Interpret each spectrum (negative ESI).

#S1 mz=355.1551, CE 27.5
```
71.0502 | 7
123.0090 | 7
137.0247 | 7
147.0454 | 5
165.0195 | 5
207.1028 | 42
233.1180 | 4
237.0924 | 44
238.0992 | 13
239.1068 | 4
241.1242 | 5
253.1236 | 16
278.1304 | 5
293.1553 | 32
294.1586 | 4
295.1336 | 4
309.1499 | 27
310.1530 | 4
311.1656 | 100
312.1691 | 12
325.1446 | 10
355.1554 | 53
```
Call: Level 3: C21H24O5 | [M-H]- | C(C)(C)(O)C1Cc2c(OC)cc(CCc3ccccc3)c(C(=O)O)c2O1 or isomer. Class: Phenylpropanoids and polyketides / Stilbenes.
Peaks: m/z 355.1554 C21H23O5- (precursor); m/z 325.1446 C20H21O4- (loss of CH2O); m/z 311.1656 C20H23O3- (loss of CO2); m/z 309.1499 C20H21O3- (loss of CH2O2); m/z 295.1336 C19H19O3- (loss of C2H4O2); m/z 293.1553 C20H21O2- (loss of CH2O3); m/z 253.1236 C17H17O2-; m/z 241.1242 C16H17O2-; m/z 237.0924 C16H13O2-; m/z 233.1180 C14H17O3-; m/z 207.1028 C12H15O3-; m/z 165.0195 C8H5O4-; m/z 147.0454 C9H7O2-; m/z 137.0247 C7H5O3-; m/z 71.0502 C4H7O-

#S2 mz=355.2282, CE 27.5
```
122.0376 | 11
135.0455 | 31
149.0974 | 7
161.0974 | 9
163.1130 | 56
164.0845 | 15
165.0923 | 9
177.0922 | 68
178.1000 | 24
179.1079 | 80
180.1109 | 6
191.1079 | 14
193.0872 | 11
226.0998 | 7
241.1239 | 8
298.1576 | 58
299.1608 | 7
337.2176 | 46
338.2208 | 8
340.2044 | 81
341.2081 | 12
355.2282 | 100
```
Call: Ion C23H31O3-, likely [M-H]- of C23H32O3; structure open.
Peaks: m/z 355.2282 C23H31O3- (precursor); m/z 340.2044 C22H28O3-•; m/z 337.2176 C23H29O2- (loss of H2O); m/z 298.1576 C19H22O3-•; m/z 241.1239 C16H17O2-; m/z 193.0872 C11H13O3-; m/z 191.1079 C12H15O2-; m/z 179.1079 C11H15O2-; m/z 178.1000 C11H14O2-•; m/z 177.0922 C11H13O2-; m/z 165.0923 C10H13O2-; m/z 164.0845 C10H12O2-•; m/z 163.1130 C11H15O-; m/z 161.0974 C11H13O-; m/z 149.0974 C10H13O-; m/z 135.0455 C8H7O2-; m/z 122.0376 C7H6O2-•

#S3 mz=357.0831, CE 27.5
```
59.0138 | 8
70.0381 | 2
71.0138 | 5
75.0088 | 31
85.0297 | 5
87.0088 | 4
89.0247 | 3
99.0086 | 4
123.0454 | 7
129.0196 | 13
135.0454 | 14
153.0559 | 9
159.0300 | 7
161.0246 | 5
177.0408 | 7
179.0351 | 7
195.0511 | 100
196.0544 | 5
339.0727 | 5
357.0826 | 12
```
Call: Ion C15H17O10-, likely [M-H]- of C15H18O10; structure open.
Candidates for C15H18O10 [M-H]-, with the chance of each: O=C(C=Cc1ccc(O)c(O)c1)OC(C(=O)O)C(O)C(O)C(O)CO (in silico), p=0.12; O=C(C=Cc1ccc(O)c(O)c1)OCC(O)C(O)C(O)C(O)C(=O)O (in silico), p=0.07; O=C(C=Cc1ccc(O)c(O)c1)OC(=O)C(O)C(O)C(O)C(O)CO, p=0.04; something else, p=0.77
Peaks: m/z 357.0826 C15H17O10- (precursor); m/z 339.0727 C15H15O9- (loss of H2O); m/z 195.0511 C6H11O7-; m/z 179.0351 C9H7O4-; m/z 177.0408 C6H9O6-; m/z 161.0246 C9H5O3-; m/z 159.0300 C6H7O5-; m/z 153.0559 C8H9O3-; m/z 135.0454 C8H7O2-; m/z 129.0196 C5H5O4-; m/z 123.0454 C7H7O2-; m/z 85.0297 C4H5O2-; m/z 75.0088 C2H3O3-; m/z 71.0138 C3H3O2-; m/z 59.0138 C2H3O2-

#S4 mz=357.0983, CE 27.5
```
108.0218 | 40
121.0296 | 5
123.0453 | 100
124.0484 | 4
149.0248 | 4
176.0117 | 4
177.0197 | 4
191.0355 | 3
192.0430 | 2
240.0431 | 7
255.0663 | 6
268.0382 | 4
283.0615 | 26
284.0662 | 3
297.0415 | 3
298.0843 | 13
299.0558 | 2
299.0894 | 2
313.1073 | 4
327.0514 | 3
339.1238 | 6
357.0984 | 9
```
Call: The ion is C19H17O7-.
Peaks: m/z 357.0984 C19H17O7- (precursor); m/z 298.0843 C17H14O5-•; m/z 283.0615 C16H11O5- (loss of C3H6O2); m/z 255.0663 C15H11O4-; m/z 149.0248 C8H5O3-; m/z 123.0453 C7H7O2-; m/z 121.0296 C7H5O2-; m/z 108.0218 C6H4O2-•

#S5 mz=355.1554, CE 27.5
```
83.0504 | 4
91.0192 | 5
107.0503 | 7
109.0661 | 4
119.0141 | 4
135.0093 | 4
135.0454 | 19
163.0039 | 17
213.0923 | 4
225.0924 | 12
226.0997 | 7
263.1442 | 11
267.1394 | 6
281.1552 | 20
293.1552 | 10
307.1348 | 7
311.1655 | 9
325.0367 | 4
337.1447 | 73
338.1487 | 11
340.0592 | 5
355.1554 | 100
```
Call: The ion is C21H23O5-.
Peaks: m/z 355.1554 C21H23O5- (precursor); m/z 337.1447 C21H21O4- (loss of H2O); m/z 311.1655 C20H23O3- (loss of CO2); m/z 307.1348 C20H19O3- (loss of CH4O2); m/z 293.1552 C20H21O2- (loss of CH2O3); m/z 281.1552 C19H21O2- (loss of C2H2O3); m/z 267.1394 C18H19O2- (loss of C3H4O3); m/z 263.1442 C19H19O- (loss of C2H4O4); m/z 225.0924 C15H13O2-; m/z 213.0923 C14H13O2-; m/z 135.0454 C8H7O2-; m/z 109.0661 C7H9O-; m/z 107.0503 C7H7O-; m/z 83.0504 C5H7O-

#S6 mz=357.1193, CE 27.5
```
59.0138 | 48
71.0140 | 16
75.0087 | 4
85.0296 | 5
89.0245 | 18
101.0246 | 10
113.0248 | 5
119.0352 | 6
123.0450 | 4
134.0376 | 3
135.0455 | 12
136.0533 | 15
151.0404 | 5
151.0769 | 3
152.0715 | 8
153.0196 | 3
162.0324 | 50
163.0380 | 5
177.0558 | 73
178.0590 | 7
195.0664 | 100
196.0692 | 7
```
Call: Ion C16H21O9-, likely [M-H]- of C16H22O9; structure open.
Candidates for C16H22O9 [M-H]-, with the chance of each: COc1cc(C(=O)C(C)OC2OC(CO)C(O)C(O)C2O)ccc1O (in silico), p=0.13; something else, p=0.87
Peaks: m/z 195.0664 C10H11O4-; m/z 177.0558 C10H9O3-; m/z 162.0324 C9H6O3-•; m/z 151.0404 C8H7O3-; m/z 136.0533 C8H8O2-•; m/z 135.0455 C8H7O2-; m/z 123.0450 C7H7O2-; m/z 119.0352 C4H7O4-; m/z 113.0248 C5H5O3-; m/z 101.0246 C4H5O3-; m/z 89.0245 C3H5O3-; m/z 85.0296 C4H5O2-; m/z 75.0087 C2H3O3-; m/z 71.0140 C3H3O2-; m/z 59.0138 C2H3O2-

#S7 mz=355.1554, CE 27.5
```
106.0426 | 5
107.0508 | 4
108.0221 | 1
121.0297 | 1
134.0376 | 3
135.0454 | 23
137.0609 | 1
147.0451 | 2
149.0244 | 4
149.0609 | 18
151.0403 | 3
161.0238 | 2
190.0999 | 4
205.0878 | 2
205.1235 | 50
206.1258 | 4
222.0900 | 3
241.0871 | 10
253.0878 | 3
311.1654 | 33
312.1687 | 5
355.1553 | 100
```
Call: The ion is C21H23O5-.
Peaks: m/z 355.1553 C21H23O5- (precursor); m/z 311.1654 C20H23O3- (loss of CO2); m/z 253.0878 C16H13O3-; m/z 241.0871 C15H13O3-; m/z 205.1235 C13H17O2-; m/z 151.0403 C8H7O3-; m/z 149.0609 C9H9O2-; m/z 149.0244 C8H5O3-; m/z 135.0454 C8H7O2-; m/z 107.0508 C7H7O-

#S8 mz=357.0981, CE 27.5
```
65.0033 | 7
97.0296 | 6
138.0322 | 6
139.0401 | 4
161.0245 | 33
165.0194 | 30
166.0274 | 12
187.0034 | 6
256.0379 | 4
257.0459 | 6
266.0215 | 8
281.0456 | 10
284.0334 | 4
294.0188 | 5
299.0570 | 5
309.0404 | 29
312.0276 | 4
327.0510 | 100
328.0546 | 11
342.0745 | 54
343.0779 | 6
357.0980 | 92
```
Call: Ion C19H17O7-, likely [M-H]- of C19H18O7; structure open.
Candidates for C19H18O7 [M-H]-, with the chance of each: COc1cc(O)c2c(c1)OC1COc3cc(OC)c(OC)cc3C1C2=O, p=0.07; COc1cc(O)c2c(c1)OCC1(Cc3c1cc(OC)c(OC)c3O)C2=O, p=0.05; something else, p=0.88
Peaks: m/z 357.0980 C19H17O7- (precursor); m/z 342.0745 C18H14O7-•; m/z 327.0510 C17H11O7- (loss of C2H6); m/z 309.0404 C17H9O6- (loss of C2H8O); m/z 299.0570 C16H11O6- (loss of C3H6O); m/z 281.0456 C16H9O5- (loss of C3H8O2); m/z 257.0459 C14H9O5-; m/z 166.0274 C8H6O4-•; m/z 165.0194 C8H5O4-; m/z 161.0245 C9H5O3-; m/z 97.0296 C5H5O2-; m/z 65.0033 C4HO-

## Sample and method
Organism listed for the study: Amorpha fruticosa
Mass spectrometer: Q Exactive
Study: Reference metabolome of Amorpha fruticosa, several tissues, redundant spectra removed
